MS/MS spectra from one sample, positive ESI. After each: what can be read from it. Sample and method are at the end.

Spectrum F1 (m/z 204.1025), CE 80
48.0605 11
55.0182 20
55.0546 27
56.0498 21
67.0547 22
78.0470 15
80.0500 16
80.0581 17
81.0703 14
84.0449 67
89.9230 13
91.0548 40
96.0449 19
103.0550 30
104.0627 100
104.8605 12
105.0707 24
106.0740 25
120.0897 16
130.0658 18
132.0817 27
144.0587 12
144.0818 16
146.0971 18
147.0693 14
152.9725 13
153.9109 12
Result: Best ion formula, uncertain: C12H14NO2+.
Peak formulas, by exact mass: m/z 55.0182 C3H3O+ loss of C9H11NO | m/z 55.0546 C4H7+ loss of C8H7NO2 | m/z 56.0498 C3H6N+ loss of C9H8O2 | m/z 67.0547 C5H7+ loss of C7H7NO2 | m/z 78.0470 C6H6+• | m/z 80.0500 C5H6N+ loss of C7H8O2 | m/z 81.0703 C6H9+ loss of C6H5NO2 | m/z 84.0449 C4H6NO+ loss of C8H8O | m/z 91.0548 C7H7+ loss of C5H7NO2 | m/z 96.0449 C5H6NO+ loss of C7H8O | m/z 103.0550 C8H7+ loss of C4H7NO2 | m/z 104.0627 C8H8+• | m/z 105.0707 C8H9+ loss of C4H5NO2 | m/z 130.0658 C9H8N+ loss of C3H6O2 | m/z 132.0817 C9H10N+ loss of C3H4O2 | m/z 144.0587 C10H8O+• | m/z 144.0818 C10H10N+ loss of C2H4O2 | m/z 146.0971 C10H12N+ loss of C2H2O2 | m/z 147.0693 C9H9NO+•

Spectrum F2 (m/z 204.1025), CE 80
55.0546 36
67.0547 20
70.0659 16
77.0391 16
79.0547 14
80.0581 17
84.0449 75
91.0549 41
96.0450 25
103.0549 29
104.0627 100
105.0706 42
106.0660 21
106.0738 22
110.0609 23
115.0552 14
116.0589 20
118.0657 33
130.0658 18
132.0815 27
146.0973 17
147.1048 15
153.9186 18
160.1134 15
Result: Composition C12H14NO2+; not identified further.
Peak formulas, by exact mass: m/z 55.0546 C4H7+ loss of C8H7NO2 | m/z 67.0547 C5H7+ loss of C7H7NO2 | m/z 70.0659 C4H8N+ loss of C8H6O2 | m/z 77.0391 C6H5+ loss of C6H9NO2 | m/z 79.0547 C6H7+ loss of C6H7NO2 | m/z 84.0449 C4H6NO+ loss of C8H8O | m/z 91.0549 C7H7+ loss of C5H7NO2 | m/z 96.0450 C5H6NO+ loss of C7H8O | m/z 103.0549 C8H7+ loss of C4H7NO2 | m/z 104.0627 C8H8+• | m/z 105.0706 C8H9+ loss of C4H5NO2 | m/z 110.0609 C6H8NO+ loss of C6H6O | m/z 115.0552 C9H7+ loss of C3H7NO2 | m/z 118.0657 C8H8N+ loss of C4H6O2 | m/z 130.0658 C9H8N+ loss of C3H6O2 | m/z 132.0815 C9H10N+ loss of C3H4O2 | m/z 146.0973 C10H12N+ loss of C2H2O2 | m/z 147.1048 C10H13N+• | m/z 160.1134 C11H14N+ loss of CO2

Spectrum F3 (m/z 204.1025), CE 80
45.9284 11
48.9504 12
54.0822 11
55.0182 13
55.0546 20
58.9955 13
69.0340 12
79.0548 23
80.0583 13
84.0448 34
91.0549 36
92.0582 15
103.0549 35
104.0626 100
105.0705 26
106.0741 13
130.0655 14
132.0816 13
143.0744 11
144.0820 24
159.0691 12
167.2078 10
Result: Composition C12H14NO2+; not identified further.
Peak formulas, by exact mass: m/z 55.0182 C3H3O+ loss of C9H11NO | m/z 55.0546 C4H7+ loss of C8H7NO2 | m/z 69.0340 C4H5O+ loss of C8H9NO | m/z 79.0548 C6H7+ loss of C6H7NO2 | m/z 84.0448 C4H6NO+ loss of C8H8O | m/z 91.0549 C7H7+ loss of C5H7NO2 | m/z 103.0549 C8H7+ loss of C4H7NO2 | m/z 104.0626 C8H8+• | m/z 105.0705 C8H9+ loss of C4H5NO2 | m/z 130.0655 C9H8N+ loss of C3H6O2 | m/z 132.0816 C9H10N+ loss of C3H4O2 | m/z 143.0744 C10H9N+• | m/z 144.0820 C10H10N+ loss of C2H4O2 | m/z 159.0691 C10H9NO+•

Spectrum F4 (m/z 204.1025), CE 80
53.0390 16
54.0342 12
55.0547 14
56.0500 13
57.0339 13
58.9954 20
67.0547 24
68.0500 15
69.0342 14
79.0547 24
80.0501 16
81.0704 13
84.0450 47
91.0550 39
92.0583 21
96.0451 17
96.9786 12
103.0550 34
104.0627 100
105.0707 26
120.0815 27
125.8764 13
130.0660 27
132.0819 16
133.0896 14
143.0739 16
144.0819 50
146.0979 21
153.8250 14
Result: Composition C12H14NO2+; not identified further.
Peak formulas, by exact mass: m/z 53.0390 C4H5+ loss of C8H9NO2 | m/z 54.0342 C3H4N+ loss of C9H10O2 | m/z 55.0547 C4H7+ loss of C8H7NO2 | m/z 56.0500 C3H6N+ loss of C9H8O2 | m/z 57.0339 C3H5O+ loss of C9H9NO | m/z 67.0547 C5H7+ loss of C7H7NO2 | m/z 68.0500 C4H6N+ loss of C8H8O2 | m/z 69.0342 C4H5O+ loss of C8H9NO | m/z 79.0547 C6H7+ loss of C6H7NO2 | m/z 80.0501 C5H6N+ loss of C7H8O2 | m/z 81.0704 C6H9+ loss of C6H5NO2 | m/z 84.0450 C4H6NO+ loss of C8H8O | m/z 91.0550 C7H7+ loss of C5H7NO2 | m/z 96.0451 C5H6NO+ loss of C7H8O | m/z 103.0550 C8H7+ loss of C4H7NO2 | m/z 104.0627 C8H8+• | m/z 105.0707 C8H9+ loss of C4H5NO2 | m/z 120.0815 C8H10N+ loss of C4H4O2 | m/z 130.0660 C9H8N+ loss of C3H6O2 | m/z 132.0819 C9H10N+ loss of C3H4O2 | m/z 133.0896 C9H11N+• | m/z 143.0739 C10H9N+• | m/z 144.0819 C10H10N+ loss of C2H4O2 | m/z 146.0979 C10H12N+ loss of C2H2O2

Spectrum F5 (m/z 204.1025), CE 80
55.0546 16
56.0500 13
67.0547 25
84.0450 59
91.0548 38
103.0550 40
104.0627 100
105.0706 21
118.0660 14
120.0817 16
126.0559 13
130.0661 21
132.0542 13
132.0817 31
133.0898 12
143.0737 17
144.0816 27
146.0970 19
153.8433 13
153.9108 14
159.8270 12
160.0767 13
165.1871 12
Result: Composition C12H14NO2+; not identified further.
Peak formulas, by exact mass: m/z 55.0546 C4H7+ loss of C8H7NO2 | m/z 56.0500 C3H6N+ loss of C9H8O2 | m/z 67.0547 C5H7+ loss of C7H7NO2 | m/z 84.0450 C4H6NO+ loss of C8H8O | m/z 91.0548 C7H7+ loss of C5H7NO2 | m/z 103.0550 C8H7+ loss of C4H7NO2 | m/z 104.0627 C8H8+• | m/z 105.0706 C8H9+ loss of C4H5NO2 | m/z 118.0660 C8H8N+ loss of C4H6O2 | m/z 120.0817 C8H10N+ loss of C4H4O2 | m/z 126.0559 C6H8NO2+ loss of C6H6 | m/z 130.0661 C9H8N+ loss of C3H6O2 | m/z 132.0817 C9H10N+ loss of C3H4O2 | m/z 133.0898 C9H11N+• | m/z 143.0737 C10H9N+• | m/z 144.0816 C10H10N+ loss of C2H4O2 | m/z 146.0970 C10H12N+ loss of C2H2O2 | m/z 160.0767 C10H10NO+ loss of C2H4O

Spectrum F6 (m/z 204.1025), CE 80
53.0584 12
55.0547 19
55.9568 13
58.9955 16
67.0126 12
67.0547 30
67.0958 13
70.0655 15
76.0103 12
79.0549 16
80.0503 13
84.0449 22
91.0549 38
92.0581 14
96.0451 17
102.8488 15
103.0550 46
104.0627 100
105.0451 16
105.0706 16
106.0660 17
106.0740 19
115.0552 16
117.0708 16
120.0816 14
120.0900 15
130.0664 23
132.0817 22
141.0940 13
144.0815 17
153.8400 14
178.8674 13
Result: Composition C12H14NO2+; not identified further.
Peak formulas, by exact mass: m/z 55.0547 C4H7+ loss of C8H7NO2 | m/z 67.0547 C5H7+ loss of C7H7NO2 | m/z 70.0655 C4H8N+ loss of C8H6O2 | m/z 79.0549 C6H7+ loss of C6H7NO2 | m/z 80.0503 C5H6N+ loss of C7H8O2 | m/z 84.0449 C4H6NO+ loss of C8H8O | m/z 91.0549 C7H7+ loss of C5H7NO2 | m/z 96.0451 C5H6NO+ loss of C7H8O | m/z 103.0550 C8H7+ loss of C4H7NO2 | m/z 104.0627 C8H8+• | m/z 105.0706 C8H9+ loss of C4H5NO2 | m/z 115.0552 C9H7+ loss of C3H7NO2 | m/z 117.0708 C9H9+ loss of C3H5NO2 | m/z 120.0816 C8H10N+ loss of C4H4O2 | m/z 130.0664 C9H8N+ loss of C3H6O2 | m/z 132.0817 C9H10N+ loss of C3H4O2 | m/z 144.0815 C10H10N+ loss of C2H4O2

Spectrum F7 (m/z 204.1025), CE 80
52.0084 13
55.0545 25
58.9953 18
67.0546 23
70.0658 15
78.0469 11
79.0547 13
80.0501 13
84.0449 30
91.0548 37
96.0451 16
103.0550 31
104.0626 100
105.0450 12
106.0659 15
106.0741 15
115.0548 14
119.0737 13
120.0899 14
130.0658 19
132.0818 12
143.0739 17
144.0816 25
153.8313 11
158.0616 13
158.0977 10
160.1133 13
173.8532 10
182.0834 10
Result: Composition C12H14NO2+; not identified further.
Peak formulas, by exact mass: m/z 55.0545 C4H7+ loss of C8H7NO2 | m/z 67.0546 C5H7+ loss of C7H7NO2 | m/z 70.0658 C4H8N+ loss of C8H6O2 | m/z 78.0469 C6H6+• | m/z 79.0547 C6H7+ loss of C6H7NO2 | m/z 80.0501 C5H6N+ loss of C7H8O2 | m/z 84.0449 C4H6NO+ loss of C8H8O | m/z 91.0548 C7H7+ loss of C5H7NO2 | m/z 96.0451 C5H6NO+ loss of C7H8O | m/z 103.0550 C8H7+ loss of C4H7NO2 | m/z 104.0626 C8H8+• | m/z 115.0548 C9H7+ loss of C3H7NO2 | m/z 119.0737 C8H9N+• | m/z 130.0658 C9H8N+ loss of C3H6O2 | m/z 132.0818 C9H10N+ loss of C3H4O2 | m/z 143.0739 C10H9N+• | m/z 144.0816 C10H10N+ loss of C2H4O2 | m/z 158.0616 C10H8NO+ loss of C2H6O | m/z 158.0977 C11H12N+ loss of CH2O2 | m/z 160.1133 C11H14N+ loss of CO2

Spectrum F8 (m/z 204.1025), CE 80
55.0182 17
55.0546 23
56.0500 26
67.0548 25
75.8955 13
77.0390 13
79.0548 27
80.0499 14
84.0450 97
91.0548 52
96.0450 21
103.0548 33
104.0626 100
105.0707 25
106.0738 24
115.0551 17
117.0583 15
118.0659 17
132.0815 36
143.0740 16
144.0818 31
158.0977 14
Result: Composition C12H14NO2+; not identified further.
Peak formulas, by exact mass: m/z 55.0182 C3H3O+ loss of C9H11NO | m/z 55.0546 C4H7+ loss of C8H7NO2 | m/z 56.0500 C3H6N+ loss of C9H8O2 | m/z 67.0548 C5H7+ loss of C7H7NO2 | m/z 77.0390 C6H5+ loss of C6H9NO2 | m/z 79.0548 C6H7+ loss of C6H7NO2 | m/z 80.0499 C5H6N+ loss of C7H8O2 | m/z 84.0450 C4H6NO+ loss of C8H8O | m/z 91.0548 C7H7+ loss of C5H7NO2 | m/z 96.0450 C5H6NO+ loss of C7H8O | m/z 103.0548 C8H7+ loss of C4H7NO2 | m/z 104.0626 C8H8+• | m/z 105.0707 C8H9+ loss of C4H5NO2 | m/z 115.0551 C9H7+ loss of C3H7NO2 | m/z 117.0583 C8H7N+• | m/z 118.0659 C8H8N+ loss of C4H6O2 | m/z 132.0815 C9H10N+ loss of C3H4O2 | m/z 143.0740 C10H9N+• | m/z 144.0818 C10H10N+ loss of C2H4O2 | m/z 158.0977 C11H12N+ loss of CH2O2

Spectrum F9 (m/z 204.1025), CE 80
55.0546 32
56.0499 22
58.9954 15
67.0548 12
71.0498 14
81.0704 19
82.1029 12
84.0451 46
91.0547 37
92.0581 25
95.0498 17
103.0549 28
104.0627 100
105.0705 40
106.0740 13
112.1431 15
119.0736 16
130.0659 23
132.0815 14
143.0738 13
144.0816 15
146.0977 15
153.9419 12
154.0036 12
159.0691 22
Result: Composition C12H14NO2+; not identified further.
Peak formulas, by exact mass: m/z 55.0546 C4H7+ loss of C8H7NO2 | m/z 56.0499 C3H6N+ loss of C9H8O2 | m/z 67.0548 C5H7+ loss of C7H7NO2 | m/z 71.0498 C4H7O+ loss of C8H7NO | m/z 81.0704 C6H9+ loss of C6H5NO2 | m/z 84.0451 C4H6NO+ loss of C8H8O | m/z 91.0547 C7H7+ loss of C5H7NO2 | m/z 95.0498 C6H7O+ loss of C6H7NO | m/z 103.0549 C8H7+ loss of C4H7NO2 | m/z 104.0627 C8H8+• | m/z 105.0705 C8H9+ loss of C4H5NO2 | m/z 119.0736 C8H9N+• | m/z 130.0659 C9H8N+ loss of C3H6O2 | m/z 132.0815 C9H10N+ loss of C3H4O2 | m/z 143.0738 C10H9N+• | m/z 144.0816 C10H10N+ loss of C2H4O2 | m/z 146.0977 C10H12N+ loss of C2H2O2 | m/z 159.0691 C10H9NO+•

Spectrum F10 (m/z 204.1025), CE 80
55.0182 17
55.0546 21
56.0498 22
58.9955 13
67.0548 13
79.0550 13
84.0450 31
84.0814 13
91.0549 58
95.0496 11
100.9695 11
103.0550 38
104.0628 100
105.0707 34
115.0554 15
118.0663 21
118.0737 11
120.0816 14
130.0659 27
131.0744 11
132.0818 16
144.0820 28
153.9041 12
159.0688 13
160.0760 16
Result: Composition C12H14NO2+; not identified further.
Peak formulas, by exact mass: m/z 55.0182 C3H3O+ loss of C9H11NO | m/z 55.0546 C4H7+ loss of C8H7NO2 | m/z 56.0498 C3H6N+ loss of C9H8O2 | m/z 67.0548 C5H7+ loss of C7H7NO2 | m/z 79.0550 C6H7+ loss of C6H7NO2 | m/z 84.0450 C4H6NO+ loss of C8H8O | m/z 84.0814 C5H10N+ loss of C7H4O2 | m/z 91.0549 C7H7+ loss of C5H7NO2 | m/z 95.0496 C6H7O+ loss of C6H7NO | m/z 103.0550 C8H7+ loss of C4H7NO2 | m/z 104.0628 C8H8+• | m/z 105.0707 C8H9+ loss of C4H5NO2 | m/z 115.0554 C9H7+ loss of C3H7NO2 | m/z 118.0663 C8H8N+ loss of C4H6O2 | m/z 120.0816 C8H10N+ loss of C4H4O2 | m/z 130.0659 C9H8N+ loss of C3H6O2 | m/z 131.0744 C9H9N+• | m/z 132.0818 C9H10N+ loss of C3H4O2 | m/z 144.0820 C10H10N+ loss of C2H4O2 | m/z 159.0688 C10H9NO+• | m/z 160.0760 C10H10NO+ loss of C2H4O

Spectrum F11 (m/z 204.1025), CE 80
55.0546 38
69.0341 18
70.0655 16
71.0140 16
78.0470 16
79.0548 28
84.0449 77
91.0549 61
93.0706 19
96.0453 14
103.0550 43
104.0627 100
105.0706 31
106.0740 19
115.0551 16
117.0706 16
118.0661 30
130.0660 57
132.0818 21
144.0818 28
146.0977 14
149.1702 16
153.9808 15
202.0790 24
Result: Composition C12H14NO2+; not identified further.
Peak formulas, by exact mass: m/z 55.0546 C4H7+ loss of C8H7NO2 | m/z 69.0341 C4H5O+ loss of C8H9NO | m/z 70.0655 C4H8N+ loss of C8H6O2 | m/z 71.0140 C3H3O2+ loss of C9H11N | m/z 78.0470 C6H6+• | m/z 79.0548 C6H7+ loss of C6H7NO2 | m/z 84.0449 C4H6NO+ loss of C8H8O | m/z 91.0549 C7H7+ loss of C5H7NO2 | m/z 93.0706 C7H9+ loss of C5H5NO2 | m/z 96.0453 C5H6NO+ loss of C7H8O | m/z 103.0550 C8H7+ loss of C4H7NO2 | m/z 104.0627 C8H8+• | m/z 105.0706 C8H9+ loss of C4H5NO2 | m/z 115.0551 C9H7+ loss of C3H7NO2 | m/z 117.0706 C9H9+ loss of C3H5NO2 | m/z 118.0661 C8H8N+ loss of C4H6O2 | m/z 130.0660 C9H8N+ loss of C3H6O2 | m/z 132.0818 C9H10N+ loss of C3H4O2 | m/z 144.0818 C10H10N+ loss of C2H4O2 | m/z 146.0977 C10H12N+ loss of C2H2O2

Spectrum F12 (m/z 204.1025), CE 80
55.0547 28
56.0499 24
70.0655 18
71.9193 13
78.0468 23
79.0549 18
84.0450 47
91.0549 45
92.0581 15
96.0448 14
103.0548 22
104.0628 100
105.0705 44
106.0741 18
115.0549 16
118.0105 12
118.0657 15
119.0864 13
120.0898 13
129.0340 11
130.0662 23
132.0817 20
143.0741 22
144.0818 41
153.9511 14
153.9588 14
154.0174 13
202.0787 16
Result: Composition C12H14NO2+; not identified further.
Peak formulas, by exact mass: m/z 55.0547 C4H7+ loss of C8H7NO2 | m/z 56.0499 C3H6N+ loss of C9H8O2 | m/z 70.0655 C4H8N+ loss of C8H6O2 | m/z 78.0468 C6H6+• | m/z 79.0549 C6H7+ loss of C6H7NO2 | m/z 84.0450 C4H6NO+ loss of C8H8O | m/z 91.0549 C7H7+ loss of C5H7NO2 | m/z 96.0448 C5H6NO+ loss of C7H8O | m/z 103.0548 C8H7+ loss of C4H7NO2 | m/z 104.0628 C8H8+• | m/z 105.0705 C8H9+ loss of C4H5NO2 | m/z 115.0549 C9H7+ loss of C3H7NO2 | m/z 118.0657 C8H8N+ loss of C4H6O2 | m/z 119.0864 C9H11+ loss of C3H3NO2 | m/z 129.0340 C9H5O+ loss of C3H9NO | m/z 130.0662 C9H8N+ loss of C3H6O2 | m/z 132.0817 C9H10N+ loss of C3H4O2 | m/z 143.0741 C10H9N+• | m/z 144.0818 C10H10N+ loss of C2H4O2

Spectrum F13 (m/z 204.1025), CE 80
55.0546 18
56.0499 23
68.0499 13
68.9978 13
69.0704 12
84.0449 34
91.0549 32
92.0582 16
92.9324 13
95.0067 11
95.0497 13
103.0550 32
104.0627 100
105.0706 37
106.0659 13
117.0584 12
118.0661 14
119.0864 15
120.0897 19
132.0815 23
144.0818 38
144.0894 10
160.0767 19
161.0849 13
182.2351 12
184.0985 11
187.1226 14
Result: Composition C12H14NO2+; not identified further.
Ranked candidates for C12H15NO3 [M+H-H2O]+: hydrocotarnine, COc1c2c(cc3c1OCO3)CCN(C)C2: 12% | other: 88%
Peak formulas, by exact mass: m/z 55.0546 C4H7+ loss of C8H7NO2 | m/z 56.0499 C3H6N+ loss of C9H8O2 | m/z 68.0499 C4H6N+ loss of C8H8O2 | m/z 68.9978 C3HO2+ loss of C9H13N | m/z 69.0704 C5H9+ loss of C7H5NO2 | m/z 84.0449 C4H6NO+ loss of C8H8O | m/z 91.0549 C7H7+ loss of C5H7NO2 | m/z 95.0497 C6H7O+ loss of C6H7NO | m/z 103.0550 C8H7+ loss of C4H7NO2 | m/z 104.0627 C8H8+• | m/z 105.0706 C8H9+ loss of C4H5NO2 | m/z 117.0584 C8H7N+• | m/z 118.0661 C8H8N+ loss of C4H6O2 | m/z 119.0864 C9H11+ loss of C3H3NO2 | m/z 132.0815 C9H10N+ loss of C3H4O2 | m/z 144.0818 C10H10N+ loss of C2H4O2 | m/z 160.0767 C10H10NO+ loss of C2H4O | m/z 161.0849 C10H11NO+•

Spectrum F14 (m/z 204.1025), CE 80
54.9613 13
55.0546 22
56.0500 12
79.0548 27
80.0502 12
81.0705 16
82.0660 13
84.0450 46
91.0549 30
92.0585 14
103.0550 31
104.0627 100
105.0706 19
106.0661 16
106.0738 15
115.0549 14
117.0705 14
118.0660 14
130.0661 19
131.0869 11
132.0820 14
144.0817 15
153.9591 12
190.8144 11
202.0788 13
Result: Composition C12H14NO2+; not identified further.
Peak formulas, by exact mass: m/z 55.0546 C4H7+ loss of C8H7NO2 | m/z 56.0500 C3H6N+ loss of C9H8O2 | m/z 79.0548 C6H7+ loss of C6H7NO2 | m/z 80.0502 C5H6N+ loss of C7H8O2 | m/z 81.0705 C6H9+ loss of C6H5NO2 | m/z 82.0660 C5H8N+ loss of C7H6O2 | m/z 84.0450 C4H6NO+ loss of C8H8O | m/z 91.0549 C7H7+ loss of C5H7NO2 | m/z 103.0550 C8H7+ loss of C4H7NO2 | m/z 104.0627 C8H8+• | m/z 105.0706 C8H9+ loss of C4H5NO2 | m/z 115.0549 C9H7+ loss of C3H7NO2 | m/z 117.0705 C9H9+ loss of C3H5NO2 | m/z 118.0660 C8H8N+ loss of C4H6O2 | m/z 130.0661 C9H8N+ loss of C3H6O2 | m/z 131.0869 C10H11+ loss of C2H3NO2 | m/z 132.0820 C9H10N+ loss of C3H4O2 | m/z 144.0817 C10H10N+ loss of C2H4O2

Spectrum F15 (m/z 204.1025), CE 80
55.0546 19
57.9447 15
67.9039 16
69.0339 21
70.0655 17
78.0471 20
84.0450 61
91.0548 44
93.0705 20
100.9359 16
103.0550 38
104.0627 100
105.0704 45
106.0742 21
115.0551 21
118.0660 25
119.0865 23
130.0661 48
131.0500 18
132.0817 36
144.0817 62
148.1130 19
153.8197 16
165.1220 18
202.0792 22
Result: Composition C12H14NO2+; not identified further.
Peak formulas, by exact mass: m/z 55.0546 C4H7+ loss of C8H7NO2 | m/z 69.0339 C4H5O+ loss of C8H9NO | m/z 70.0655 C4H8N+ loss of C8H6O2 | m/z 78.0471 C6H6+• | m/z 84.0450 C4H6NO+ loss of C8H8O | m/z 91.0548 C7H7+ loss of C5H7NO2 | m/z 93.0705 C7H9+ loss of C5H5NO2 | m/z 103.0550 C8H7+ loss of C4H7NO2 | m/z 104.0627 C8H8+• | m/z 105.0704 C8H9+ loss of C4H5NO2 | m/z 115.0551 C9H7+ loss of C3H7NO2 | m/z 118.0660 C8H8N+ loss of C4H6O2 | m/z 119.0865 C9H11+ loss of C3H3NO2 | m/z 130.0661 C9H8N+ loss of C3H6O2 | m/z 131.0500 C9H7O+ loss of C3H7NO | m/z 132.0817 C9H10N+ loss of C3H4O2 | m/z 144.0817 C10H10N+ loss of C2H4O2 | m/z 148.1130 C10H14N+ loss of C2O2

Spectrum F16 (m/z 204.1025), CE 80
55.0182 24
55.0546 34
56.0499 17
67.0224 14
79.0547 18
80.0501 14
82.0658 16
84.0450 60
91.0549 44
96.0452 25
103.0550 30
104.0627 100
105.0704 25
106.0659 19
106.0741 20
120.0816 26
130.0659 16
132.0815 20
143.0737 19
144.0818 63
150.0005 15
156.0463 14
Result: Composition C12H14NO2+; not identified further.
Peak formulas, by exact mass: m/z 55.0182 C3H3O+ loss of C9H11NO | m/z 55.0546 C4H7+ loss of C8H7NO2 | m/z 56.0499 C3H6N+ loss of C9H8O2 | m/z 79.0547 C6H7+ loss of C6H7NO2 | m/z 80.0501 C5H6N+ loss of C7H8O2 | m/z 82.0658 C5H8N+ loss of C7H6O2 | m/z 84.0450 C4H6NO+ loss of C8H8O | m/z 91.0549 C7H7+ loss of C5H7NO2 | m/z 96.0452 C5H6NO+ loss of C7H8O | m/z 103.0550 C8H7+ loss of C4H7NO2 | m/z 104.0627 C8H8+• | m/z 105.0704 C8H9+ loss of C4H5NO2 | m/z 120.0816 C8H10N+ loss of C4H4O2 | m/z 130.0659 C9H8N+ loss of C3H6O2 | m/z 132.0815 C9H10N+ loss of C3H4O2 | m/z 143.0737 C10H9N+• | m/z 144.0818 C10H10N+ loss of C2H4O2

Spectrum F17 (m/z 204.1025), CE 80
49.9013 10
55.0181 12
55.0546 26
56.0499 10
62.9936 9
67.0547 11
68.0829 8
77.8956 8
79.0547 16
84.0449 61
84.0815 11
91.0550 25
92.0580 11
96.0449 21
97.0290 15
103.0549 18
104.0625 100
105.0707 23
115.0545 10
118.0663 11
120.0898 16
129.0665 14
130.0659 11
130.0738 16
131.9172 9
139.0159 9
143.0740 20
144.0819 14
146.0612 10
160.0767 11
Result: Composition C12H14NO2+; not identified further.
Peak formulas, by exact mass: m/z 55.0181 C3H3O+ loss of C9H11NO | m/z 55.0546 C4H7+ loss of C8H7NO2 | m/z 56.0499 C3H6N+ loss of C9H8O2 | m/z 67.0547 C5H7+ loss of C7H7NO2 | m/z 79.0547 C6H7+ loss of C6H7NO2 | m/z 84.0449 C4H6NO+ loss of C8H8O | m/z 84.0815 C5H10N+ loss of C7H4O2 | m/z 91.0550 C7H7+ loss of C5H7NO2 | m/z 96.0449 C5H6NO+ loss of C7H8O | m/z 97.0290 C5H5O2+ loss of C7H9N | m/z 103.0549 C8H7+ loss of C4H7NO2 | m/z 104.0625 C8H8+• | m/z 105.0707 C8H9+ loss of C4H5NO2 | m/z 115.0545 C9H7+ loss of C3H7NO2 | m/z 118.0663 C8H8N+ loss of C4H6O2 | m/z 130.0659 C9H8N+ loss of C3H6O2 | m/z 143.0740 C10H9N+• | m/z 144.0819 C10H10N+ loss of C2H4O2 | m/z 146.0612 C9H8NO+ loss of C3H6O | m/z 160.0767 C10H10NO+ loss of C2H4O

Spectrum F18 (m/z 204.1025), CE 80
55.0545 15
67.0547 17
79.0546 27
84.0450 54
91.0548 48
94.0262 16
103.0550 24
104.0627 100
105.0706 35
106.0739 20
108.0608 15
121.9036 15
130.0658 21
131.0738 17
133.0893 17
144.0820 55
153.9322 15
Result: Composition C12H14NO2+; not identified further.
Ranked candidates for C12H15NO3 [M+H-H2O]+: hydrocotarnine, COc1c2c(cc3c1OCO3)CCN(C)C2: 13% | other: 87%
Peak formulas, by exact mass: m/z 55.0545 C4H7+ loss of C8H7NO2 | m/z 67.0547 C5H7+ loss of C7H7NO2 | m/z 79.0546 C6H7+ loss of C6H7NO2 | m/z 84.0450 C4H6NO+ loss of C8H8O | m/z 91.0548 C7H7+ loss of C5H7NO2 | m/z 103.0550 C8H7+ loss of C4H7NO2 | m/z 104.0627 C8H8+• | m/z 105.0706 C8H9+ loss of C4H5NO2 | m/z 130.0658 C9H8N+ loss of C3H6O2 | m/z 131.0738 C9H9N+• | m/z 133.0893 C9H11N+• | m/z 144.0820 C10H10N+ loss of C2H4O2

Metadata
Mass spectrometer: Thermo Orbitrap Exploris 480
Sample: material: feces; clinical group: ME/CFS patient; extract: 50% methanol, C18 solid phase extraction; condition: MECFS; sample source: Fecal sample
Title: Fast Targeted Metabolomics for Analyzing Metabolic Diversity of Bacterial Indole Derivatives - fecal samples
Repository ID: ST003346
